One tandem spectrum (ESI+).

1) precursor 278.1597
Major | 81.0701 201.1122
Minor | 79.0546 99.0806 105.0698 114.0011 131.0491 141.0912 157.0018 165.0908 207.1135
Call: Ion C12H24NO6+, likely [M+NH4]+ of C12H20O6; structure open. Retention 3.3 min.
Ranked candidates for C12H20O6 [M+NH4]+: 0.24 4,6-diacetyloxyhexyl acetate, CC(=O)OCCCC(CCOC(C)=O)OC(C)=O; 0.08 4,5-diacetyloxyhexyl acetate, CC(=O)OCCCC(OC(C)=O)C(C)OC(C)=O; 0.05 2,2-bis(acetyloxymethyl)butyl acetate, CCC(COC(C)=O)(COC(C)=O)COC(C)=O; 0.04 5,6-diacetyloxyhexyl acetate, CC(=O)OCCCCC(COC(C)=O)OC(C)=O; 0.59 other

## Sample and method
Source: Homo sapiens
Acquired on: Q Exactive
Sample: extract: methanol-water (1:1); material: tooth powder; clinical group: no disease reported; method: C18 reverse phase, ESI positive, Q Exactive
Data set: phase2 1000 teeth
